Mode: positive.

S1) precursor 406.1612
68.0492 | 5 [C4H6N+]; 74.0596 | 4 [C3H8NO+]; 86.0963 | 5 [C5H12N+]; 88.0385 | 3; 120.0803 | 4; 129.0653 | 4; 130.0495 | 7 [C5H8NO3+]; 144.0804 | 9 [C10H10N+]; 162.0911 | 14 [C10H12NO+]; 171.0765 | 5 [C7H11N2O3+]; 173.0559 | 11 [C6H9N2O4+]; 189.0875 | 5 [C7H13N2O4+]; 199.0718 | 5 [C8H11N2O4+]; 217.0819 | 100 [C8H13N2O5+ loss of C11H11NO2]; 330.1466 | 4; 348.1555 | 15 [C17H22N3O5+ loss of C2H2O2]; 360.1554 | 4; 378.1661 | 16 [C18H24N3O6+ loss of CO]
Interpretation: The ion is C19H24N3O7+. Confidence 0.99. Eluted at 4.7 min.

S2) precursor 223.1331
55.0541 | 100 [C4H7+ loss of C9H12O3]; 69.0331 | 26 [C4H5O+ loss of C9H14O2]; 69.0696 | 10 [C5H9+ loss of C8H10O3]; 79.0541 | 17 [C6H7+ loss of C7H12O3]; 81.0697 | 17 [C6H9+ loss of C7H10O3]; 83.0124 | 19 [C4H3O2+ loss of C9H16O]; 83.0489 | 15 [C5H7O+ loss of C8H12O2]; 83.0853 | 22 [C6H11+ loss of C7H8O3]; 93.0697 | 16 [C7H9+ loss of C6H10O3]; 95.0851 | 10 [C7H11+ loss of C6H8O3]; 97.0649 | 9 [C6H9O+ loss of C7H10O2]; 97.1011 | 11 [C7H13+ loss of C6H6O3]; 107.0853 | 12 [C8H11+ loss of C5H8O3]; 111.0436 | 18 [C6H7O2+ loss of C7H12O]; 125.0231 | 19 [C6H5O3+ loss of C7H14]; 141.0548 | 20 [C7H9O3+ loss of C6H10]; 153.0545 | 25 [C8H9O3+ loss of C5H10]; 177.1021 | 9
Interpretation: The ion is C13H19O3+. Confidence 1.00. Eluted at 4.7 min.

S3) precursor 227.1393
55.0540 | 5; 67.0538 | 5 [C5H7+ loss of C6H12N2O3]; 68.0492 | 35 [C4H6N+ loss of C7H13NO3]; 69.0694 | 7 [C5H9+ loss of C6H10N2O3]; 70.0648 | 14 [C4H8N+ loss of C7H11NO3]; 72.0441 | 6 [C3H6NO+ loss of C8H13NO2]; 81.0693 | 6 [C6H9+ loss of C5H10N2O3]; 86.0598 | 59 [C4H8NO+ loss of C7H11NO2]; 86.0961 | 100 [C5H12N+ loss of C6H7NO3]; 93.0694 | 7 [C7H9+ loss of C4H10N2O3]; 95.0854 | 8; 100.1122 | 5; 114.0548 | 20 [C5H8NO2+ loss of C6H11NO]; 114.0913 | 8 [C6H12NO+ loss of C5H7NO2]; 124.1117 | 4 [C8H14N+ loss of C3H5NO3]; 136.1121 | 6 [C9H14N+ loss of C2H5NO3]; 153.1386 | 7 [C9H17N2+ loss of C2H2O3]; 227.1391 | 11 [C11H19N2O3+ (precursor)]
Interpretation: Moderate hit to cyclo(L-Leu-L-4-Hyp), O=C1C(CC(C)C)NC(=O)C2CC(O)CN12; C11H18N2O3 as [M+H]+. The formula is firmer than the structure. Eluted at 4.7 min.

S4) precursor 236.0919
56.0493 | 28 [C3H6N+ loss of C9H8O4]; 104.0704 | 17 [C4H10NO2+ loss of C8H4O2]; 105.0727 | 9; 133.1041 | 8; 176.0706 | 100 [C10H10NO2+ loss of C2H4O2]; 190.0857 | 7 [C11H12NO2+ loss of CH2O2]; 218.0816 | 32 [C12H12NO3+ loss of H2O]; 236.0917 | 5 [C12H14NO4+ (precursor)]
Interpretation: C12H14NO4+; most likely C12H13NO4 as [M+H]+. No structure assigned. Confidence 0.93. Eluted at 4.9 min.

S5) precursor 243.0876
84.0442 | 7; 84.0807 | 4; 86.0961 | 10; 103.0301 | 4; 134.1495 | 4; 135.0919 | 4; 145.0757 | 11 [C9H9N2+ loss of C3H2N2O2]; 170.0708 | 5 [C10H8N3+ loss of C2H3NO2]; 172.0871 | 100 [C10H10N3+ loss of C2HNO2]; 198.0667 | 18 [C11H8N3O+ loss of CH3NO]; 200.0827 | 6; 204.1641 | 4; 216.0772 | 30 [C11H10N3O2+ loss of HCN]; 243.0880 | 55 [C12H11N4O2+ (precursor)]
Interpretation: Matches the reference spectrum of lumichrome. Formula C12H10N4O2, ion [M+H]+, structure n1c2cc(C)c(C)cc2nc2c(O)nc(O)nc12. Eluted at 4.9 min.

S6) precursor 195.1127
67.0541 | 13 [C5H7+ loss of C5H8N2O2]; 70.0648 | 51 [C4H8N+ loss of C6H7NO2]; 79.0541 | 10 [C6H7+ loss of C4H8N2O2]; 80.0495 | 9 [C5H6N+ loss of C5H9NO2]; 81.0696 | 8 [C6H9+ loss of C4H6N2O2]; 93.0699 | 13 [C7H9+ loss of C3H6N2O2]; 98.0597 | 18 [C5H8NO+ loss of C5H7NO]; 107.0855 | 10 [C8H11+ loss of C2H4N2O2]; 122.0836 | 15 [C7H10N2+•]; 123.0916 | 43 [C7H11N2+ loss of C3H4O2]; 125.0710 | 15 [C6H9N2O+ loss of C4H6O]; 131.0002 | 8; 135.0803 | 10 [C9H11O+ loss of CH4N2O]; 136.0475 | 9; 136.0997 | 14 [C8H12N2+•]; 149.1074 | 100 [C9H13N2+ loss of CH2O2]; 151.1231 | 83 [C9H15N2+ loss of CO2]; 195.1132 | 16 [C10H15N2O2+ (precursor)]
Interpretation: C10H15N2O2+; most likely C10H14N2O2 as [M+H]+. No structure assigned. Confidence 0.85. Eluted at 5.0 min.

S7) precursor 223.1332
55.0540 | 100 [C4H7+ loss of C9H12O3]; 69.0332 | 27 [C4H5O+ loss of C9H14O2]; 69.0696 | 11 [C5H9+ loss of C8H10O3]; 79.0540 | 11 [C6H7+ loss of C7H12O3]; 81.0696 | 10 [C6H9+ loss of C7H10O3]; 83.0125 | 23 [C4H3O2+ loss of C9H16O]; 83.0489 | 13 [C5H7O+ loss of C8H12O2]; 83.0853 | 16 [C6H11+ loss of C7H8O3]; 93.0696 | 12 [C7H9+ loss of C6H10O3]; 97.0646 | 9 [C6H9O+ loss of C7H10O2]; 97.1010 | 13 [C7H13+ loss of C6H6O3]; 107.0854 | 15 [C8H11+ loss of C5H8O3]; 111.0439 | 16 [C6H7O2+ loss of C7H12O]; 121.1011 | 11 [C9H13+ loss of C4H6O3]; 125.0232 | 24 [C6H5O3+ loss of C7H14]; 125.0596 | 8 [C7H9O2+ loss of C6H10O]; 141.0547 | 31 [C7H9O3+ loss of C6H10]; 153.0546 | 29 [C8H9O3+ loss of C5H10]
Interpretation: The ion is C13H19O3+. Confidence 1.00. Eluted at 5.1 min.

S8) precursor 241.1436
55.0541 | 100 [C4H7+ loss of C9H14O4]; 69.0332 | 33 [C4H5O+ loss of C9H16O3]; 69.0695 | 24 [C5H9+ loss of C8H12O4]; 79.0539 | 24 [C6H7+ loss of C7H14O4]; 81.0697 | 29 [C6H9+ loss of C7H12O4]; 83.0125 | 31 [C4H3O2+ loss of C9H18O2]; 83.0852 | 20 [C6H11+ loss of C7H10O4]; 93.0696 | 30 [C7H9+ loss of C6H12O4]; 97.0646 | 17 [C6H9O+ loss of C7H12O3]; 107.0854 | 21 [C8H11+ loss of C5H10O4]; 111.0438 | 23 [C6H7O2+ loss of C7H14O2]; 121.1009 | 23 [C9H13+ loss of C4H8O4]; 125.0230 | 41 [C6H5O3+ loss of C7H16O]; 141.0545 | 46 [C7H9O3+ loss of C6H12O]; 149.1323 | 19 [C11H17+ loss of C2H4O4]; 153.0545 | 40 [C8H9O3+ loss of C5H12O]; 167.1069 | 23 [C10H15O2+ loss of C3H6O2]; 223.1332 | 47 [C13H19O3+ loss of H2O]
Interpretation: C13H21O4+; most likely C13H20O4 as [M+H]+. No structure assigned. Confidence 1.00. Eluted at 5.4 min.
Possible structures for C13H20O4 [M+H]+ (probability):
Violapyrone L, Cc1c(O)cc(CCCC(O)C(C)C)oc1=O (0.11)
Violapyrone F, Cc1c(O)cc(CCCCC(C)(C)O)oc1=O (0.04)
none of these (0.85)

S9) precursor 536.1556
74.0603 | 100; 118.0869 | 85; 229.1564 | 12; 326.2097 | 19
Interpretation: Unassigned. Eluted at 5.6 min.

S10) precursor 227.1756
55.0541 | 4; 68.0493 | 16 [C4H6N+ loss of C8H17NO2]; 70.0649 | 6 [C4H8N+ loss of C8H15NO2]; 72.0442 | 8 [C3H6NO+ loss of C9H17NO]; 86.0599 | 30 [C4H8NO+ loss of C8H15NO]; 86.0962 | 100 [C5H12N+ loss of C7H11NO2]; 98.0962 | 4 [C6H12N+ loss of C6H11NO2]; 114.0549 | 7 [C5H8NO2+ loss of C7H15N]; 114.0912 | 12 [C6H12NO+ loss of C6H11NO]; 154.1589 | 7 [C10H20N+ loss of C2H3NO2]; 182.1540 | 5 [C11H20NO+ loss of CH3NO]
Interpretation: The ion is C12H23N2O2+. Confidence 1.00. Eluted at 5.7 min.

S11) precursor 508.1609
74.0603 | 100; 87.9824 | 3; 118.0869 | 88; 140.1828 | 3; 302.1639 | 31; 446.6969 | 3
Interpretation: Unknown. Eluted at 5.7 min.

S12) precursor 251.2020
55.0544 | 22 [C4H7+ loss of C12H20O2]; 67.0544 | 81 [C5H7+ loss of C11H20O2]; 69.0701 | 10 [C5H9+ loss of C11H18O2]; 79.0545 | 16 [C6H7+ loss of C10H20O2]; 81.0702 | 79 [C6H9+ loss of C10H18O2]; 83.0857 | 6 [C6H11+ loss of C10H16O2]; 91.0547 | 9 [C7H7+ loss of C9H20O2]; 93.0703 | 21 [C7H9+ loss of C9H18O2]; 95.0859 | 100 [C7H11+ loss of C9H16O2]; 97.1019 | 5 [C7H13+ loss of C9H14O2]; 107.0862 | 11 [C8H11+ loss of C8H16O2]; 109.1017 | 61 [C8H13+ loss of C8H14O2]; 110.0716 | 5; 121.1017 | 11 [C9H13+ loss of C7H14O2]; 123.0810 | 6 [C8H11O+ loss of C8H16O]; 123.1176 | 13 [C9H15+ loss of C7H12O2]; 133.1020 | 7 [C10H13+ loss of C6H14O2]; 135.1175 | 8 [C10H15+ loss of C6H12O2]
Interpretation: The ion is C16H27O2+. Likely class: Fatty Acyls. Confidence 1.00. Eluted at 5.7 min.

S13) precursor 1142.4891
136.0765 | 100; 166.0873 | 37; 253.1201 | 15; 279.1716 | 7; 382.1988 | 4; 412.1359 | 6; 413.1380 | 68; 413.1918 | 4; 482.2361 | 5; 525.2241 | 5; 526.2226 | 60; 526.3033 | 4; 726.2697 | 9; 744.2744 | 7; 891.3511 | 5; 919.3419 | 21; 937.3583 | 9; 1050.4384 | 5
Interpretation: No annotation. Eluted at 5.8 min.

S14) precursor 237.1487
55.0544 | 100 [C4H7+ loss of C10H14O3]; 55.9345 | 18; 69.0336 | 35 [C4H5O+ loss of C10H16O2]; 69.0700 | 37 [C5H9+ loss of C9H12O3]; 79.0545 | 14 [C6H7+ loss of C8H14O3]; 81.0700 | 18 [C6H9+ loss of C8H12O3]; 83.0130 | 28 [C4H3O2+ loss of C10H18O]; 83.0494 | 13 [C5H7O+ loss of C9H14O2]; 93.0702 | 27 [C7H9+ loss of C7H12O3]; 95.0859 | 19 [C7H11+ loss of C7H10O3]; 97.0652 | 15 [C6H9O+ loss of C8H12O2]; 97.1015 | 15 [C7H13+ loss of C7H8O3]; 107.0860 | 14 [C8H11+ loss of C6H10O3]; 111.0445 | 22 [C6H7O2+ loss of C8H14O]; 121.1018 | 14 [C9H13+ loss of C5H8O3]; 125.0239 | 30 [C6H5O3+ loss of C8H16]; 141.0554 | 41 [C7H9O3+ loss of C7H12]; 153.0555 | 44
Interpretation: The ion is C14H21O3+. Confidence 1.00. Eluted at 5.9 min.

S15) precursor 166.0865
79.0540 | 4 [C6H7+ loss of C3H5NO2]; 81.0445 | 6; 93.0696 | 4 [C7H9+ loss of C2H3NO2]; 102.0216 | 3; 103.0539 | 21 [C8H7+ loss of CH5NO2]; 120.0805 | 100 [C8H10N+ loss of CH2O2]; 134.0599 | 4; 150.0549 | 4; 151.0627 | 30; 166.0860 | 12 [C9H12NO2+ (precursor)]
Interpretation: Formula C9H11NO2, ion [M+H]+. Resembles Phenylalanine (NC(Cc1ccccc1)C(=O)O) but not peak for peak; possibly an isomer. Eluted at 6.0 min.

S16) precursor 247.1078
70.0647 | 5 [C4H8N+ loss of C9H7NO3]; 72.0805 | 5 [C4H10N+ loss of C9H5NO3]; 75.8776 | 5; 81.0696 | 5 [C6H9+ loss of C7H6N2O3]; 93.0699 | 7 [C7H9+ loss of C6H6N2O3]; 95.0485 | 5 [C6H7O+ loss of C7H8N2O2]; 95.0854 | 7 [C7H11+ loss of C6H4N2O3]; 109.0655 | 6 [C7H9O+ loss of C6H6N2O2]; 145.0758 | 5 [C9H9N2+ loss of C4H6O3]; 145.1012 | 5 [C11H13+ loss of C2H2N2O3]; 174.0787 | 6; 175.0866 | 28 [C10H11N2O+ loss of C3H4O2]; 201.1022 | 100 [C12H13N2O+ loss of CH2O2]; 247.1082 | 15 [C13H15N2O3+ (precursor)]
Interpretation: C13H15N2O3+; most likely C13H14N2O3 as [M+H]+. No structure assigned. Confidence 0.93. Eluted at 6.1 min.
Possible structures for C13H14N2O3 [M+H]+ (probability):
Cc1nc2cccc(OC(C)C(=O)O)c2nc1C (in silico) (0.06)
2-[(6-methoxyquinolin-8-yl)amino]propanoic acid, COc1cc(NC(C)C(=O)O)c2ncccc2c1 (0.04)
none of these (0.90)

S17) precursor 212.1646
55.0177 | 16 [C3H3O+ loss of C9H19NO]; 55.0541 | 100 [C4H7+ loss of C8H15NO2]; 57.0697 | 43 [C4H9+ loss of C8H13NO2]; 67.0540 | 55 [C5H7+ loss of C7H15NO2]; 69.0696 | 89 [C5H9+ loss of C7H13NO2]; 70.0649 | 21 [C4H8N+ loss of C8H14O2]; 79.0540 | 32 [C6H7+ loss of C6H15NO2]; 81.0697 | 75 [C6H9+ loss of C6H13NO2]; 83.0853 | 61 [C6H11+ loss of C6H11NO2]; 91.0541 | 14 [C7H7+ loss of C5H15NO2]; 93.0697 | 59 [C7H9+ loss of C5H13NO2]; 95.0855 | 24 [C7H11+ loss of C5H11NO2]; 97.0647 | 26 [C6H9O+ loss of C6H13NO]; 100.0754 | 18 [C5H10NO+ loss of C7H12O]; 107.0854 | 41 [C8H11+ loss of C4H11NO2]; 111.0803 | 15 [C7H11O+ loss of C5H11NO]; 149.1325 | 35 [C11H17+ loss of CH5NO2]; 166.1591 | 35 [C11H20N+ loss of CH2O2]
Interpretation: The ion is C12H22NO2+. Confidence 1.00. Eluted at 6.2 min.

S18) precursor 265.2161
55.0541 | 21 [C4H7+]; 67.0540 | 93 [C5H7+ loss of C12H22O2]; 69.0697 | 16 [C5H9+ loss of C12H20O2]; 79.0540 | 22 [C6H7+ loss of C11H22O2]; 81.0697 | 100 [C6H9+ loss of C11H20O2]; 83.0853 | 7 [C6H11+ loss of C11H18O2]; 91.0540 | 7 [C7H7+ loss of C10H22O2]; 93.0697 | 25 [C7H9+ loss of C10H20O2]; 95.0854 | 90 [C7H11+ loss of C10H18O2]; 97.1010 | 7 [C7H13+ loss of C10H16O2]; 105.0696 | 7 [C8H9+ loss of C9H20O2]; 107.0854 | 17 [C8H11+ loss of C9H18O2]; 109.1010 | 55 [C8H13+ loss of C9H16O2]; 119.0854 | 7 [C9H11+ loss of C8H18O2]; 121.1011 | 15 [C9H13+ loss of C8H16O2]; 123.1168 | 19 [C9H15+ loss of C8H14O2]; 135.1169 | 9 [C10H15+ loss of C7H14O2]; 147.1167 | 7 [C11H15+ loss of C6H14O2]
Interpretation: The ion is C17H29O2+. Confidence 1.00. Eluted at 6.3 min.

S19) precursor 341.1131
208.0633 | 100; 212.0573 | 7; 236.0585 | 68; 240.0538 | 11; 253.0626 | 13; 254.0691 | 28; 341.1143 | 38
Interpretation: Unassigned. Eluted at 6.3 min.

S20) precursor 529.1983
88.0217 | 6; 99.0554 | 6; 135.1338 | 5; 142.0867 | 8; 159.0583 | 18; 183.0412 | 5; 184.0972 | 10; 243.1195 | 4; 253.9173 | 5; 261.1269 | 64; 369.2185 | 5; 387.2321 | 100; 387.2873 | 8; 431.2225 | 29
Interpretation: Unknown. Eluted at 6.5 min.

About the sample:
Source: Amycolatopsis japonicum
MS platform: Orbitrap ID-X
Preparation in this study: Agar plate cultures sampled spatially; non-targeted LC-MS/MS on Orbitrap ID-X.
Setting: agar plate
Project: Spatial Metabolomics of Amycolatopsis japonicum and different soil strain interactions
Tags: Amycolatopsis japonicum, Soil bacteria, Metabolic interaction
